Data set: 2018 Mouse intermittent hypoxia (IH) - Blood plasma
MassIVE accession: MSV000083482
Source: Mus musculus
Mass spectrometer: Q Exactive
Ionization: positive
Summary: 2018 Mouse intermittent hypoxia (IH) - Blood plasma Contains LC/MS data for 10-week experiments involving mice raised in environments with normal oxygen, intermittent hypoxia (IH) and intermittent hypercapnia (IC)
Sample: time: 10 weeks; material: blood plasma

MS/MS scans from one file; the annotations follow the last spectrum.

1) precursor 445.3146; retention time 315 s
129.055; 100 "C6H9O3+"
69.034; 89 "C4H5O+"
81.070; 83 "C6H9+"
95.086; 81 "C7H11+"
83.086; 69 "C6H11+"
57.070; 67 "C4H9+"
69.070; 55 "C5H9+"
97.101; 52 "C7H13+"
199.074; 47
109.101; 46 "C8H13+"
245.227; 43
55.055; 42 "C4H7+"
111.044; 37 "C6H7O2+"
83.049; 36 "C5H7O+"
67.055; 32 "C5H7+"
300.165; 29
81.034; 29 "C5H5O+"
200.077; 29
71.086; 28 "C5H11+"
123.117; 27 "C9H15+"
263.238; 27 "C18H31O+"
107.086; 26 "C8H11+"
299.258; 23 "C18H35O3+"
135.117; 23 "C10H15+"
111.117; 21 "C8H15+"
147.066; 21 "C6H11O4+"
93.070; 21 "C7H9+"
147.117; 20 "C11H15+"
161.133; 20 "C12H17+"
121.102; 20 "C9H13+"
299.162; 19
101.096; 19 "C6H13O+"
99.044; 19 "C5H7O2+"
409.295; 17 "C24H41O5+ loss of 2 H2O"
133.102; 16 "C10H13+"
281.248; 16 "C18H33O2+"
2) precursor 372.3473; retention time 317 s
97.101; 100 "C7H13+"
83.086; 93 "C6H11+"
69.070; 85 "C5H9+"
95.086; 68 "C7H11+"
81.070; 61 "C6H9+"
111.117; 50 "C8H15+"
57.070; 48 "C4H9+"
109.101; 39 "C8H13+"
71.086; 37 "C5H11+"
123.117; 26 "C9H15+"
319.300; 25
55.055; 25 "C4H7+"
67.055; 24 "C5H7+"
85.101; 23 "C6H13+"
121.102; 22 "C9H13+"
135.117; 21 "C10H15+"
354.337; 19
125.133; 18 "C9H17+"
149.133; 17 "C11H17+"
355.285; 17
147.117; 16
107.086; 16 "C8H11+"
161.133; 15
133.102; 14
355.321; 14 "C22H43O3+ loss of NH3"
93.070; 13 "C7H9+"
301.289; 12
175.148; 12
119.086; 11
163.148; 10 "C12H19+"
337.310; 10 "C22H41O2+ loss of H2O + NH3"
336.326; 10
141.128; 10
179.143; 9
97.065; 9 "C6H9O+"
137.133; 9 "C10H17+"
3) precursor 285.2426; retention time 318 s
95.086; 100 "C7H11+"
109.101; 89 "C8H13+"
83.086; 71 "C6H11+"
81.070; 70 "C6H9+"
69.070; 65 "C5H9+"
123.117; 44 "C9H15+"
97.101; 41 "C7H13+"
57.070; 40 "C4H9+"
285.242; 30 "C17H33O3+ (precursor)"
137.133; 28 "C10H17+"
269.211; 27
71.086; 26 "C5H11+"
135.117; 25 "C10H15+"
67.055; 25 "C5H7+"
251.200; 24
149.133; 24 "C11H17+"
55.055; 23 "C4H7+"
121.101; 22 "C9H13+"
111.117; 19 "C8H15+"
107.086; 17 "C8H11+"
155.143; 16 "C10H19O+"
269.247; 15
231.211; 15
85.065; 15 "C5H9O+"
93.070; 14 "C7H9+"
71.049; 14 "C4H7O+"
268.300; 13
127.112; 13 "C8H15O+"
165.164; 13 "C12H21+"
163.148; 12
151.149; 12 "C11H19+"
79.054; 11 "C6H7+"
85.101; 11 "C6H13+"
99.081; 10 "C6H11O+"
249.221; 10 "C17H29O+ loss of 2 H2O"
223.206; 9
4) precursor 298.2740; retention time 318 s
95.086; 100 "C7H11+"
81.070; 88 "C6H9+"
83.086; 62 "C6H11+"
57.070; 61 "C4H9+"
69.070; 61 "C5H9+"
109.101; 59 "C8H13+"
97.101; 55 "C7H13+"
71.086; 50 "C5H11+"
67.055; 42 "C5H7+"
245.227; 38 "C18H29+ loss of 2 H2O + NH3"
263.237; 36 "C18H31O+ loss of H2O + NH3"
123.117; 30 "C9H15+"
155.143; 29 "C10H19O+"
133.102; 27 "C10H13+"
121.101; 27 "C9H13+"
55.055; 25 "C4H7+"
93.070; 22 "C7H9+"
85.101; 22 "C6H13+"
147.117; 22 "C11H15+"
111.117; 20 "C8H15+"
298.274; 20 "C18H36NO2+ (precursor)"
280.236; 20
107.086; 19 "C8H11+"
62.060; 19 "C2H8NO+"
119.086; 18 "C9H11+"
135.117; 18 "C10H15+"
95.049; 18 "C6H7O+"
161.133; 16 "C12H17+"
149.133; 15 "C11H17+"
280.263; 14 "C18H34NO+ loss of H2O"
137.133; 14 "C10H17+"
141.128; 14 "C9H17O+"
281.248; 13 "C18H33O2+ loss of NH3"
105.070; 13 "C8H9+"
111.081; 13 "C7H11O+"
163.148; 12 "C12H19+"
5) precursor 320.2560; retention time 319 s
320.256; 100 "C18H35NNaO2+ (precursor)"
95.085; 4 "C7H11+"
303.232; 3
81.070; 3 "C6H9+"
109.101; 2 "C8H13+"
83.086; 2 "C6H11+"
93.070; 1 "C7H9+"
123.117; 1 "C9H15+"
69.070; 1 "C5H9+"
71.086; 1 "C5H11+"
85.101; 1 "C6H13+"
299.061; 1
57.070; 1 "C4H9+"
135.117; 1 "C10H15+"
73.029; 1 "C3H5O2+"
89.060; 1
107.086; 1 "C8H11+"
119.086; 1 "C9H11+"
85.065; 1 "C5H9O+"
90.977; 1
121.101; 1 "C9H13+"
125.096; 1 "C8H13O+"
281.203; 1
67.055; 1 "C5H7+"
157.101; 1
222.282; 1
111.081; 1 "C7H11O+"
55.055; 1 "C4H7+"
80.050; 1 "C5H6N+"
52.904; 1
6) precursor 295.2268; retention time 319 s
95.086; 100 "C7H11+"
81.070; 91 "C6H9+"
279.232; 80
109.101; 56 "C8H13+"
57.070; 46 "C4H9+"
83.086; 46 "C6H11+"
67.055; 46 "C5H7+"
69.070; 42 "C5H9+"
71.086; 42 "C5H11+"
62.060; 37
121.101; 35 "C9H13+"
97.101; 34 "C7H13+"
123.117; 33 "C9H15+"
93.070; 25 "C7H9+"
135.117; 23 "C10H15+"
107.086; 23 "C8H11+"
109.065; 22 "C7H9O+"
221.190; 21 "C15H25O+ loss of C3H6O2"
133.102; 21 "C10H13+"
55.055; 20 "C4H7+"
147.117; 20 "C11H15+"
245.226; 19
119.086; 18 "C9H11+"
155.143; 18 "C10H19O+"
137.133; 18 "C10H17+"
85.101; 17 "C6H13+"
263.237; 17
161.133; 17 "C12H17+"
97.065; 16 "C6H9O+"
280.235; 15
261.221; 14
111.117; 14 "C8H15+"
79.054; 12 "C6H7+"
85.065; 11 "C5H9O+"
105.070; 11 "C8H9+"
71.049; 10 "C4H7O+"
7) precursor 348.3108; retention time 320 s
95.086; 100 "C7H11+"
81.070; 93 "C6H9+"
69.070; 83 "C5H9+"
83.086; 80 "C6H11+"
263.237; 76 "C18H31O+ loss of CH11NO3"
97.101; 68 "C7H13+"
245.227; 68 "C18H29+"
109.101; 66 "C8H13+"
57.070; 63 "C4H9+"
281.247; 53 "C18H33O2+ loss of CH9NO2"
71.086; 51 "C5H11+"
111.117; 44 "C8H15+"
123.117; 43 "C9H15+"
67.055; 41 "C5H7+"
121.102; 40 "C9H13+"
299.258; 34 "C18H35O3+ loss of CH7NO"
161.133; 34 "C12H17+"
147.117; 33 "C11H15+"
93.070; 32 "C7H9+"
133.102; 32 "C10H13+"
149.133; 32 "C11H17+"
89.060; 31
227.201; 30
179.143; 29 "C12H19O+"
135.117; 29 "C10H15+"
119.086; 28 "C9H11+"
107.086; 27 "C8H11+"
55.055; 26 "C4H7+"
105.070; 25 "C8H9+"
85.101; 24 "C6H13+"
137.096; 22 "C9H13O+"
175.148; 21 "C13H19+"
165.128; 21 "C11H17O+"
163.148; 20 "C12H19+"
137.133; 20 "C10H17+"
155.143; 19 "C10H19O+"
8) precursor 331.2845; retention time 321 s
81.070; 100 "C6H9+"
57.070; 98 "C4H9+"
95.086; 88 "C7H11+"
69.070; 56 "C5H9+"
97.101; 54 "C7H13+"
71.086; 53 "C5H11+"
83.086; 52 "C6H11+"
67.055; 50 "C5H7+"
109.101; 49 "C8H13+"
99.044; 48
109.065; 44
121.101; 42 "C9H13+"
119.086; 39 "C9H11+"
93.070; 38 "C7H9+"
133.102; 31
107.086; 30 "C8H11+"
55.055; 27 "C4H7+"
123.117; 27 "C9H15+"
135.117; 26 "C10H15+"
85.101; 25 "C6H13+"
149.096; 24
71.049; 22
161.133; 22 "C12H17+"
79.054; 21 "C6H7+"
263.237; 21
245.227; 20
111.117; 20 "C8H15+"
149.133; 20 "C11H17+"
95.049; 19 "C6H7O+"
91.054; 19 "C7H7+"
85.065; 19 "C5H9O+"
97.065; 18 "C6H9O+"
268.236; 17
147.117; 17 "C11H15+"
127.112; 16 "C8H15O+"
105.070; 16 "C8H9+"
9) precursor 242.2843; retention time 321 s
242.284; 100 "C16H36N+ (precursor)"
57.070; 31 "C4H9+"
71.086; 28 "C5H11+"
85.101; 15 "C6H13+"
177.980; 6
159.969; 5
81.070; 3
109.101; 2
67.055; 1
95.086; 1
226.082; 1
83.086; 1
133.065; 1
131.975; 1
225.113; 1
71.049; 1
72.081; 1
96.973; 1
54.910; 1
93.070; 1
86.105; 1
64.018; 1
60.045; 1
178.148; 1
53.949; 1
50.916; 1
10) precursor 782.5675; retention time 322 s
184.074; 100
146.982; 40 "C2H5NaO4P+"
86.097; 28 "C5H12N+"
125.000; 5
185.077; 4
95.086; 3
57.070; 3
81.070; 3
60.081; 2
83.086; 2
71.086; 2
69.070; 2
599.502; 2
11) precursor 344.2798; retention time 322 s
295.227; 100 "C18H31O3+ loss of CH7NO"
277.216; 43 "C18H29O2+ loss of CH9NO2"
296.230; 21
309.243; 12 "C19H33O3+ loss of H2O + NH3"
81.070; 10 "C6H9+"
278.220; 9
165.128; 9 "C11H17O+"
95.086; 9 "C7H11+"
93.070; 7 "C7H9+"
67.055; 6 "C5H7+"
85.101; 6 "C6H13+"
113.096; 6 "C7H13O+"
109.101; 6 "C8H13+"
112.100; 5
95.049; 5 "C6H7O+"
57.070; 5 "C4H9+"
151.112; 5 "C10H15O+"
69.070; 5 "C5H9+"
83.086; 5 "C6H11+"
71.086; 5 "C5H11+"
79.054; 4 "C6H7+"
85.065; 4 "C5H9O+"
107.086; 4 "C8H11+"
81.034; 4
97.101; 4
121.102; 4
147.117; 3
133.102; 3
310.247; 3
93.037; 3
302.020; 3
85.029; 3
105.070; 3
163.075; 3
149.133; 3
99.081; 3
12) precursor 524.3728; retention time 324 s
184.074; 100 "C5H15NO4P+"
104.107; 89 "C5H14NO+"
86.097; 19 "C5H12N+"
524.373; 8 "C26H55NO7P+ (precursor)"
125.000; 7 "C2H6O4P+"
60.081; 6 "C3H10N+"
185.077; 5
105.111; 4
506.362; 3
341.305; 2
13) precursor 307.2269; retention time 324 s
275.201; 100 "C18H27O2+ loss of CH4O"
173.133; 34 "C13H17+"
257.190; 26 "C18H25O+ loss of CH6O2"
276.204; 22
159.117; 19 "C12H15+"
229.195; 15 "C17H25+ loss of C2H6O3"
247.206; 12 "C17H27O+ loss of C2H4O2"
145.102; 12 "C11H13+"
307.227; 11 "C19H31O3+ (precursor)"
239.180; 11 "C18H23+ loss of CH8O3"
81.070; 10 "C6H9+"
177.128; 9 "C12H17O+"
277.216; 8 "C18H29O2+ loss of CH2O"
258.194; 8
163.112; 6 "C11H15O+"
189.128; 6 "C13H17O+"
95.086; 6 "C7H11+"
191.144; 6 "C13H19O+"
93.070; 6 "C7H9+"
131.086; 6 "C10H11+"
119.086; 6 "C9H11+"
69.070; 5 "C5H9+"
174.136; 5
107.086; 5 "C8H11+"
147.117; 5 "C11H15+"
109.101; 5 "C8H13+"
121.102; 5 "C9H13+"
67.055; 4 "C5H7+"
187.149; 4 "C14H19+"
135.081; 4 "C9H11O+"
83.086; 4
133.102; 4
135.117; 4
161.133; 4
175.112; 3
79.054; 3
14) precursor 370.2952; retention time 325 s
227.128; 100 "C12H19O4+"
121.065; 100 "C8H9O+"
71.086; 74 "C5H11+"
182.118; 70 "C10H16NO2+"
165.091; 68 "C10H13O2+"
89.060; 54
57.070; 45 "C4H9+"
85.101; 44 "C6H13+"
95.086; 38 "C7H11+"
81.070; 32 "C6H9+"
335.295; 30
133.086; 25
109.101; 24 "C8H13+"
155.107; 23 "C9H15O2+"
93.070; 20 "C7H9+"
81.034; 20 "C5H5O+"
121.101; 16 "C9H13+"
67.055; 16 "C5H7+"
83.086; 15 "C6H11+"
123.117; 15 "C9H15+"
228.131; 13
135.117; 13 "C10H15+"
139.076; 12 "C8H11O2+"
107.086; 12 "C8H11+"
265.216; 12 "C17H29O2+"
337.274; 11
97.101; 11 "C7H13+"
137.096; 11 "C9H13O+"
69.070; 11 "C5H9+"
352.293; 10
93.037; 10
122.068; 8
119.086; 8 "C9H11+"
279.232; 8 "C18H31O2+ loss of C3H9NO2"
116.071; 8
79.054; 7 "C6H7+"
15) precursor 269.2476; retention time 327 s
269.248; 100 "C17H33O2+ (precursor)"
95.086; 45 "C7H11+"
81.070; 33 "C6H9+"
69.070; 27 "C5H9+"
83.086; 23 "C6H11+"
109.101; 22 "C8H13+"
97.101; 16 "C7H13+"
67.055; 14 "C5H7+"
55.055; 12 "C4H7+"
135.117; 12 "C10H15+"
121.102; 11 "C9H13+"
123.117; 10 "C9H15+"
57.070; 9 "C4H9+"
149.133; 9
93.070; 8 "C7H9+"
107.086; 7 "C8H11+"
93.037; 7
71.049; 7 "C4H7O+"
137.133; 7 "C10H17+"
85.065; 6 "C5H9O+"
71.086; 6 "C5H11+"
99.081; 4 "C6H11O+"
96.089; 4
111.117; 4 "C8H15+"
151.148; 4 "C11H19+"
57.034; 4 "C3H5O+"
177.164; 4
163.148; 4
213.128; 3
85.101; 3 "C6H13+"
79.054; 3 "C6H7+"
233.227; 3 "C17H29+ loss of 2 H2O"
228.232; 3
84.089; 3
113.096; 3 "C7H13O+"
110.105; 3
16) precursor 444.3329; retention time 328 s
299.258; 100 "C18H35O3+"
69.034; 88 "C4H5O+"
81.070; 79 "C6H9+"
95.086; 65 "C7H11+"
97.101; 58 "C7H13+"
129.055; 57 "C6H9O3+"
263.237; 51 "C18H31O+"
83.086; 51 "C6H11+"
69.070; 46 "C5H9+"
109.101; 45 "C8H13+"
57.070; 44 "C4H9+"
245.227; 40
71.086; 39 "C5H11+"
111.117; 35 "C8H15+"
427.305; 35 "C24H43O6+ loss of NH3"
141.128; 31 "C9H17O+"
123.117; 29 "C9H15+"
67.055; 26 "C5H7+"
121.101; 25 "C9H13+"
83.049; 23 "C5H7O+"
55.055; 22 "C4H7+"
281.247; 22 "C18H33O2+"
300.262; 21
133.101; 20 "C10H13+"
151.112; 20 "C10H15O+"
137.133; 19 "C10H17+"
149.133; 18 "C11H17+"
135.117; 17 "C10H15+"
147.117; 17 "C11H15+"
155.143; 17 "C10H19O+"
85.101; 17 "C6H13+"
165.088; 17
107.086; 16 "C8H11+"
119.086; 16 "C9H11+"
111.044; 14 "C6H7O2+"
85.029; 14 "C4H5O2+"
17) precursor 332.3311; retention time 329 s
332.331; 100 "C23H42N+ (precursor)"
91.054; 56 "C7H7+"
240.269; 25 "C16H34N+ loss of C7H8"
57.070; 17 "C4H9+"
58.066; 16 "C3H8N+"
71.086; 16 "C5H11+"
89.060; 15
85.101; 11 "C6H13+"
95.049; 7
151.097; 6
241.272; 5
95.086; 5 "C7H11+"
81.034; 4
92.058; 4
81.070; 4 "C6H9+"
133.086; 3
109.101; 3 "C8H13+"
69.070; 3 "C5H9+"
107.086; 2
119.086; 2
55.055; 2
93.070; 2
121.102; 2
139.076; 1
149.060; 1
79.054; 1
97.101; 1
18) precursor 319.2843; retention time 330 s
89.060; 100
57.070; 37 "C4H9+"
71.086; 32 "C5H11+"
95.086; 25
151.097; 23 "C6H15O4+"
85.101; 21 "C6H13+"
81.070; 20
67.055; 17
109.101; 14
133.086; 11
123.117; 9
288.196; 9
83.086; 8
107.070; 8 "C4H11O3+"
135.117; 7
97.101; 6 "C7H13+"
133.102; 5
121.101; 5
93.070; 5
69.070; 5
137.133; 4
161.132; 3
119.086; 2
58.074; 2
79.054; 2
90.063; 2
59.050; 2
289.216; 2

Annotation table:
1 (445.3146): The ion is C24H45O7+.
2 (372.3473): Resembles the [M+H]+ spectrum of FA 22:1 amide (m/z 338.3417); the precursor differs by +H2O2. That gives C22H45NO3 ([M+H]+). The link is tentative.
3 (285.2426): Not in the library, but it fragments like FA 16:1 offset by +30.0106 = +CH2O. Likely C17H32O3, observed as [M+H]+. The link is tentative.
4 (298.2740): The ion is C18H36NO2+.
5 (320.2560): The ion is C18H35NNaO2+. Another ion of the same compound would help confirm this.
6 (295.2268): The ion is C18H31O3+. Co-elutes with 11, which gives this ion as a fragment: possibly formed in the source.
7 (348.3108): Likely formula C19H38O4 ([M+NH4]+, ion C19H42NO4+). Class: Fatty Acyls.
Chance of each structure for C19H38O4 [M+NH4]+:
9-hydroxy-10-methoxyoctadecanoic acid, CCCCCCCCC(OC)C(O)CCCCCCCC(=O)O: 0.23
methyl 9,18-dihydroxyoctadecanoate, COC(=O)CCCCCCCC(O)CCCCCCCCCO: 0.08
10-hydroxy-9-methoxyoctadecanoic acid, CCCCCCCCC(O)C(CCCCCCCC(=O)O)OC: 0.07
methyl 10,18-dihydroxyoctadecanoate, COC(=O)CCCCCCCCC(O)CCCCCCCCO: 0.04
other: 0.58
8 (331.2845): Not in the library, but it fragments like MG 16:1 offset by +2.0157 = +H2. So [M+H]+ of C19H38O4. The scaffold is a hypothesis.
9 (242.2843): The ion is C16H36N+. Class: Organonitrogen compounds.
10 (782.5675): The ion is C42H82NNaO8P+. Class: Glycerophospholipids.
11 (344.2798): Likely formula C19H34O4 ([M+NH4]+, ion C19H38NO4+).
12 (524.3728): Fragments are those of a lysophosphatidylcholine. Mass fits LPC 18:0, C26H54NO7P, as [M+H]+.
13 (307.2269): The ion is C19H31O3+.
Chance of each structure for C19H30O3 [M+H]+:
CCC=CCC1=C(CCCCCCCC(=O)OC)CCC1=O (in silico): 0.08
CCCCC=CC1=C(CCCCCCC(=O)OC)C(=O)CC1: 0.05
CCCC=CC1=C(CCCCCCCC(=O)OC)C(=O)CC1: 0.05
other: 0.82
14 (370.2952): The ion is C21H40NO4+.
15 (269.2476): The ion is C17H33O2+.
16 (444.3329): Likely formula C24H42O6 ([M+NH4]+, ion C24H46NO6+).
Chance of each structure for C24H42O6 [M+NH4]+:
CCCCCCCCC1OC1CCCCCCCC(=O)OC1COC2C(O)COC12 (in silico): 0.11
CCCCCCC(O)CC=CCCCCCCCC(=O)OC1COC2C(O)COC12: 0.07
other: 0.82
17 (332.3311): Benzyl-dimethyl-tetradecylammonium, CCCCCCCCCCCCCC[N+](C)(C)Cc1ccccc1 or a close isomer (C23H42N, [M]+). Class: Benzene and substituted derivatives.
Chance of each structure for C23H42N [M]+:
Benzyl-dimethyl-tetradecylammonium, CCCCCCCCCCCCCC[N+](C)(C)Cc1ccccc1: 0.92
other: 0.08
18 (319.2843): C18H38O4, [M+H]+: Triethylene Glycol Monododecyl Ether or an isomer (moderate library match). CCCCCCCCCCCCOCCOCCOCCO The spectrum does not place double bonds or branches.
